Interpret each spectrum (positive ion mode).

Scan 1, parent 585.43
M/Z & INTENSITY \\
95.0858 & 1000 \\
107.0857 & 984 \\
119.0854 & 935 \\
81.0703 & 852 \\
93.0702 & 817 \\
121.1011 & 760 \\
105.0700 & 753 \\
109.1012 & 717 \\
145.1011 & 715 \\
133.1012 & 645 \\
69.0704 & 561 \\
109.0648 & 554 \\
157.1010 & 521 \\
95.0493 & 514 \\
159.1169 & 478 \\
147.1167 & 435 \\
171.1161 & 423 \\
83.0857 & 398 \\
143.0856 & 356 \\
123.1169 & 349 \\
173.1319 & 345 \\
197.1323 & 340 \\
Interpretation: Tentative: Antheraxanthin (C40H56O3, [M+H]+), C(=CC(C)=CC=CC=C(C)C=CC=C(C)C=CC1=C(C)CC(O)CC1(C)C)C=C(C)C=CC12OC1(C)CC(O)CC2(C)C, or a close isomer. (Lipids and lipid-like molecules / Prenol lipids). Retention 601 s.
Assigned peaks: 197.1323 C15H17+; 173.1319 C13H17+; 171.1161 C13H15+; 159.1169 C12H15+; 157.1010 C12H13+; 145.1011 C11H13+; 143.0856 C11H11+; 119.0854 C9H11+; 109.1012 C8H13+; 107.0857 C8H11+; 105.0700 C8H9+; 95.0858 C7H11+; 93.0702 C7H9+

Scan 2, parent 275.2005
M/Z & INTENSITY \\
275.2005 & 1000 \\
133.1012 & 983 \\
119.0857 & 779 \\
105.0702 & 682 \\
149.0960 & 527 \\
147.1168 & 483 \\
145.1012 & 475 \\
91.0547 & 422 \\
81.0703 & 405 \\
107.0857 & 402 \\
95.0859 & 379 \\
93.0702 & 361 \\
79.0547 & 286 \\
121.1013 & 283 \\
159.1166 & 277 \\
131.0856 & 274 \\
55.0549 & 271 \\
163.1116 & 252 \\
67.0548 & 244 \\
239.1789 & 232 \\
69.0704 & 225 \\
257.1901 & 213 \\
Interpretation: FA 18:4;O, C18H28O3, [M+H-H2O]+ (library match). Only the carbons, unsaturation and extra oxygens of the chain are known. (fatty acid). Retention 397 s.
Assigned peaks: 275.2005 C18H27O2+ precursor; 257.1901 C18H25O+; 163.1116 C11H15O+; 159.1166 C12H15+; 149.0960 C10H13O+; 145.1012 C11H13+; 131.0856 C10H11+; 119.0857 C9H11+; 107.0857 C8H11+; 105.0702 C8H9+; 95.0859 C7H11+; 93.0702 C7H9+; 91.0547 C7H7+; 81.0703 C6H9+; 79.0547 C6H7+; 69.0704 C5H9+; 67.0548 C5H7+; 55.0549 C4H7+

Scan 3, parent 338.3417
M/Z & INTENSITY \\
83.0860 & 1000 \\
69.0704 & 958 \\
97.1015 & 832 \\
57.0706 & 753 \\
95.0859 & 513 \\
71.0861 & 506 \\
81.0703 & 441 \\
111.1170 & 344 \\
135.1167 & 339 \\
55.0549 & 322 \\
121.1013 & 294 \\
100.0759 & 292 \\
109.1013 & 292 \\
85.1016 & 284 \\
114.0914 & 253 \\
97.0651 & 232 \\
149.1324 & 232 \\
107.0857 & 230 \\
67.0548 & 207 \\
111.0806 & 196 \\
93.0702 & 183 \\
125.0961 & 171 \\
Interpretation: C22H43NO, seen as [M+H]+: FA 22:1 amide. (fatty acid amide). Retention 503 s.
Assigned peaks: 149.1324 C11H17+; 125.0961 C8H13O+; 114.0914 C6H12NO+; 111.1170 C8H15+; 111.0806 C7H11O+; 109.1013 C8H13+; 107.0857 C8H11+; 100.0759 C5H10NO+; 97.1015 C7H13+; 97.0651 C6H9O+; 95.0859 C7H11+; 93.0702 C7H9+; 85.1016 C6H13+; 83.0860 C6H11+; 81.0703 C6H9+; 71.0861 C5H11+; 69.0704 C5H9+; 67.0548 C5H7+; 57.0706 C4H9+; 55.0549 C4H7+

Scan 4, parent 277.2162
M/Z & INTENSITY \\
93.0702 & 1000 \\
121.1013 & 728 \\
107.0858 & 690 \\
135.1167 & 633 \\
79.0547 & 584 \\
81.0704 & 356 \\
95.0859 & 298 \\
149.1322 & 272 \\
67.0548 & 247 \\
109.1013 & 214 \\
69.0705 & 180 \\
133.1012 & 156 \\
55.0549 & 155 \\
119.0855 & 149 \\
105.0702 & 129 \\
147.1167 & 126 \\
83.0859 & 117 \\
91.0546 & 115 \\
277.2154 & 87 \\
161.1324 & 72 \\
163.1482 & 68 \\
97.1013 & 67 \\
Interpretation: FA 18:3;O, C18H30O3, [M+H-H2O]+ (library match). The places of the oxygens and of any double bond are not determined. Compound class: fatty acid. Retention 404 s.
Assigned peaks: 277.2154 C18H29O2+ precursor; 163.1482 C12H19+; 161.1324 C12H17+; 149.1322 C11H17+; 119.0855 C9H11+; 109.1013 C8H13+; 107.0858 C8H11+; 105.0702 C8H9+; 97.1013 C7H13+; 95.0859 C7H11+; 93.0702 C7H9+; 91.0546 C7H7+; 83.0859 C6H11+; 81.0704 C6H9+; 79.0547 C6H7+; 69.0705 C5H9+; 67.0548 C5H7+; 55.0549 C4H7+

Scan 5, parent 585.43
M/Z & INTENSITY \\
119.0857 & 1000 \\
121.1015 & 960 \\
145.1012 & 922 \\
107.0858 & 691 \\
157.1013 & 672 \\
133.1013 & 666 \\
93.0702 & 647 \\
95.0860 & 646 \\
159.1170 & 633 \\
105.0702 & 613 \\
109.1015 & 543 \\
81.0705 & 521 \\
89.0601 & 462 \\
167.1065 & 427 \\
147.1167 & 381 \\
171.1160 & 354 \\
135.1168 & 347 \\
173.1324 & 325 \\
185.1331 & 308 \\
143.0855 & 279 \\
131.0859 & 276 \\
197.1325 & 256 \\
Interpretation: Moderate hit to Antheraxanthin, CC(C=CC=C(C)C=CC1=C(C)CC(O)CC1(C)C)=CC=CC=C(C)C=CC=C(C)C=CC12OC1(C)CC(O)CC2(C)C; C40H56O3 as [M+H]+. The formula is firmer than the structure. (Prenol lipids). Retention 510 s.
Assigned peaks: 197.1325 C15H17+; 185.1331 C14H17+; 173.1324 C13H17+; 171.1160 C13H15+; 159.1170 C12H15+; 157.1013 C12H13+; 145.1012 C11H13+; 143.0855 C11H11+; 131.0859 C10H11+; 119.0857 C9H11+; 109.1015 C8H13+; 107.0858 C8H11+; 105.0702 C8H9+; 95.0860 C7H11+; 93.0702 C7H9+

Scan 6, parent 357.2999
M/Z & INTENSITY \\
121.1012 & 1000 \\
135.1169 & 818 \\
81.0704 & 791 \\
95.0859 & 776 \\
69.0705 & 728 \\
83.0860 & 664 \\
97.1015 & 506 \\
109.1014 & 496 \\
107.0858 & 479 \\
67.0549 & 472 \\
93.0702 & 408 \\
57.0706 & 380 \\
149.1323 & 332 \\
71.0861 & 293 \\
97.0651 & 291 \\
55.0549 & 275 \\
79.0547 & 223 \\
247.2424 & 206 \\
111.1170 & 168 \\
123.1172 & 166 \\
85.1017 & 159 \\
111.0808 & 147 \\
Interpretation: [M+H]+ of MG 18:1, C21H40O4; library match, given at the level the spectrum supports. The chain is known only by its carbons and double bonds. (monoacylglycerol). Retention 451 s.
Assigned peaks: 247.2424 C18H31+; 149.1323 C11H17+; 123.1172 C9H15+; 111.1170 C8H15+; 111.0808 C7H11O+; 109.1014 C8H13+; 107.0858 C8H11+; 97.1015 C7H13+; 97.0651 C6H9O+; 95.0859 C7H11+; 93.0702 C7H9+; 85.1017 C6H13+; 83.0860 C6H11+; 81.0704 C6H9+; 79.0547 C6H7+; 71.0861 C5H11+; 69.0705 C5H9+; 67.0549 C5H7+; 57.0706 C4H9+; 55.0549 C4H7+

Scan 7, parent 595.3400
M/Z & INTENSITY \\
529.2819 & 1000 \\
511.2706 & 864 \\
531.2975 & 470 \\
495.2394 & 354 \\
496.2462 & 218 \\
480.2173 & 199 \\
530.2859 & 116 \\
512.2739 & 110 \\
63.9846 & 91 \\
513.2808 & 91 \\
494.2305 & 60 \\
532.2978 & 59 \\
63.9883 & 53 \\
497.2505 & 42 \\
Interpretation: Unknown. Retention 411 s.

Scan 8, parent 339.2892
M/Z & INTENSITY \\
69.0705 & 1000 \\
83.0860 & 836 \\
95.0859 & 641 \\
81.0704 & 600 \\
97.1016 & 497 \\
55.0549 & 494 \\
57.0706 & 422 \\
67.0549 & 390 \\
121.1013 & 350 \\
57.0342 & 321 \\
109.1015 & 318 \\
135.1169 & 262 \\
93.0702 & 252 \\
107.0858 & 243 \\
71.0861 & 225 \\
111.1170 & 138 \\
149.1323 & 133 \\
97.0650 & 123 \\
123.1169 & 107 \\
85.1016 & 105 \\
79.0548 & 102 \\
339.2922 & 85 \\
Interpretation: [M+H-H2O]+ of MG 18:1, C21H40O4; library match, given at the level the spectrum supports. Class: monoacylglycerol. Retention 451 s.
Assigned peaks: 339.2922 C21H39O3+ precursor; 149.1323 C11H17+; 123.1169 C9H15+; 111.1170 C8H15+; 109.1015 C8H13+; 107.0858 C8H11+; 97.1016 C7H13+; 97.0650 C6H9O+; 95.0859 C7H11+; 93.0702 C7H9+; 85.1016 C6H13+; 83.0860 C6H11+; 81.0704 C6H9+; 79.0548 C6H7+; 71.0861 C5H11+; 69.0705 C5H9+; 67.0549 C5H7+; 57.0706 C4H9+; 57.0342 C3H5O+; 55.0549 C4H7+

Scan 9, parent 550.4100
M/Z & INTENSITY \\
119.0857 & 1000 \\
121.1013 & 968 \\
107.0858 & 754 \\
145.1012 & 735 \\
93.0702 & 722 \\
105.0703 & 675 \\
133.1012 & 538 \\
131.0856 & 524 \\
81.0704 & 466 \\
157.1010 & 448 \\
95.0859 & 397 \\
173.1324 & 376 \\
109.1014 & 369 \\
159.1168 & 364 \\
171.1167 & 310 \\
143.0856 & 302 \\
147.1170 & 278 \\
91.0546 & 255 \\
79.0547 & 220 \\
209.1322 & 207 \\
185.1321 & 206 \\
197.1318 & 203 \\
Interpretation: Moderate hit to alisol A 24-acetate, CC(=O)OC(C(O)CC(C)C1=C2CC(O)C3C4(C)CCC(=O)C(C)(C)C4CCC3(C)C2(C)CC1)C(C)(C)O; C32H52O6 as [M+NH4]+. The formula is firmer than the structure. Compound class: Lipids and lipid-like molecules > Prenol lipids. Retention 543 s.
Assigned peaks: 185.1321 C14H17+; 173.1324 C13H17+; 171.1167 C13H15+; 159.1168 C12H15+; 157.1010 C12H13+; 145.1012 C11H13+; 131.0856 C10H11+; 119.0857 C9H11+; 109.1014 C8H13+; 107.0858 C8H11+; 105.0703 C8H9+; 95.0859 C7H11+; 93.0702 C7H9+; 91.0546 C7H7+; 81.0704 C6H9+; 79.0547 C6H7+

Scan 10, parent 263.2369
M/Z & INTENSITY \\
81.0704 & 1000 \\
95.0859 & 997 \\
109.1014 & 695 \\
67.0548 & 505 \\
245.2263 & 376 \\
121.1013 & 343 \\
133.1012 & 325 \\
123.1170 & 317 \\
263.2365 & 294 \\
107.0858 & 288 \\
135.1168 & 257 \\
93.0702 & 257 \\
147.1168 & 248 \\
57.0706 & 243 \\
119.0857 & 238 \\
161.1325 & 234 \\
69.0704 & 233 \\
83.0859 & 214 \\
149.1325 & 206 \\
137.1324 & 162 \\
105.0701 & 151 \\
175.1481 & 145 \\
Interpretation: Putatively 2,4,6-Tri-tert-butylphenol (C18H30O, [M+H]+): CC(C)(C)c1cc(C(C)(C)C)c(O)c(C(C)(C)C)c1 Stereochemistry is not determined. Compound class: Benzenoids / Benzene and substituted derivatives. Retention 441 s.
Assigned peaks: 263.2365 C18H31O+ precursor; 245.2263 C18H29+; 175.1481 C13H19+; 161.1325 C12H17+; 149.1325 C11H17+; 123.1170 C9H15+; 119.0857 C9H11+; 109.1014 C8H13+; 107.0858 C8H11+; 105.0701 C8H9+; 95.0859 C7H11+; 93.0702 C7H9+; 83.0859 C6H11+; 81.0704 C6H9+; 69.0704 C5H9+; 67.0548 C5H7+; 57.0706 C4H9+

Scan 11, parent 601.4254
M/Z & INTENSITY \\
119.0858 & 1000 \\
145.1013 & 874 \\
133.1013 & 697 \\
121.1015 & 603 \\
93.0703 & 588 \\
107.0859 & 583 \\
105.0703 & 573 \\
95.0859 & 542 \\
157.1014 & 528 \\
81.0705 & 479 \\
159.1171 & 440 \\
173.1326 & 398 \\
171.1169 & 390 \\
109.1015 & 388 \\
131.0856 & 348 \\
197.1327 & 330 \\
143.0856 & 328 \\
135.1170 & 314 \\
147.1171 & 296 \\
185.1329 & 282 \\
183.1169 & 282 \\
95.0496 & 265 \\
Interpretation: C40H56O4, [M+H]+: Nostoxanthin or an isomer (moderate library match). CC(C=CC=C(C)C=CC1=C(C)CC(O)C(O)C1(C)C)=CC=CC=C(C)C=CC=C(C)C=CC1=C(C)CC(O)C(O)C1(C)C. Compound class: Lipids and lipid-like molecules > Prenol lipids. Retention 481 s.
Assigned peaks: 197.1327 C15H17+; 185.1329 C14H17+; 183.1169 C14H15+; 173.1326 C13H17+; 171.1169 C13H15+; 159.1171 C12H15+; 157.1014 C12H13+; 145.1013 C11H13+; 143.0856 C11H11+; 131.0856 C10H11+; 119.0858 C9H11+; 109.1015 C8H13+; 107.0859 C8H11+; 105.0703 C8H9+; 95.0859 C7H11+; 93.0703 C7H9+

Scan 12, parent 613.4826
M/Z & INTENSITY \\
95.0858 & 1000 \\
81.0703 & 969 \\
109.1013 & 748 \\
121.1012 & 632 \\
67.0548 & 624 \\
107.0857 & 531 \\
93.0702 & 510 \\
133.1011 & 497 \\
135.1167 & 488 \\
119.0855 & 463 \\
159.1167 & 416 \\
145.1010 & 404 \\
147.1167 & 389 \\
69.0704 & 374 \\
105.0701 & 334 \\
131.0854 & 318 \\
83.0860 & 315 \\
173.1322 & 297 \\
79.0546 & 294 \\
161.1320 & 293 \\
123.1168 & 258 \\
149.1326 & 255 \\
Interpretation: C39H64O5, seen as [M+H]+: DG 36:6. (diacylglycerol). Retention 507 s.
Assigned peaks: 173.1322 C13H17+; 161.1320 C12H17+; 159.1167 C12H15+; 149.1326 C11H17+; 145.1010 C11H13+; 131.0854 C10H11+; 123.1168 C9H15+; 119.0855 C9H11+; 109.1013 C8H13+; 107.0857 C8H11+; 105.0701 C8H9+; 95.0858 C7H11+; 93.0702 C7H9+; 83.0860 C6H11+; 81.0703 C6H9+; 79.0546 C6H7+; 69.0704 C5H9+; 67.0548 C5H7+

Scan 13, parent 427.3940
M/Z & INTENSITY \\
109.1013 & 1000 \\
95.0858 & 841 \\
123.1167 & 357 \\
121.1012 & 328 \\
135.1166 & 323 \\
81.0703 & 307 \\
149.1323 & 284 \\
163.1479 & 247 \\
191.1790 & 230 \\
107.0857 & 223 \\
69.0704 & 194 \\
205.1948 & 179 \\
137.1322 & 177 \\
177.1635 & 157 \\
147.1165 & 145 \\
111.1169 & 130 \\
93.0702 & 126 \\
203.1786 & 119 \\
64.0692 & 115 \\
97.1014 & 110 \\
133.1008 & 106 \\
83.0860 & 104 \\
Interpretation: [M+H]+ of C30H50O. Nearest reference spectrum lanosterol, CC(C)=CCCC(C)C1CCC2(C)C3=C(CCC12C)C1(C)CCC(O)C(C)(C)C1CC3; the fit is partial, so an isomer is as likely. (Prenol lipids). Retention 618 s.
Assigned peaks: 203.1786 C15H23+; 191.1790 C14H23+; 149.1323 C11H17+; 137.1322 C10H17+; 123.1167 C9H15+; 109.1013 C8H13+; 107.0857 C8H11+; 95.0858 C7H11+; 93.0702 C7H9+; 81.0703 C6H9+; 69.0704 C5H9+

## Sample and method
Source: Euphorbiaceae
Mass spectrometer: Q-Exactive Plus
Preparation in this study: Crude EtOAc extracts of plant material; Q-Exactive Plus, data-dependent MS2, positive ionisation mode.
Method: Q-Exactive Plus, ddMS2, positive mode
Material: plant crude extract
Extract: ethyl acetate
Setting: New Caledonia
Data set: New Caledonian Euphorbiaceae part1
MassIVE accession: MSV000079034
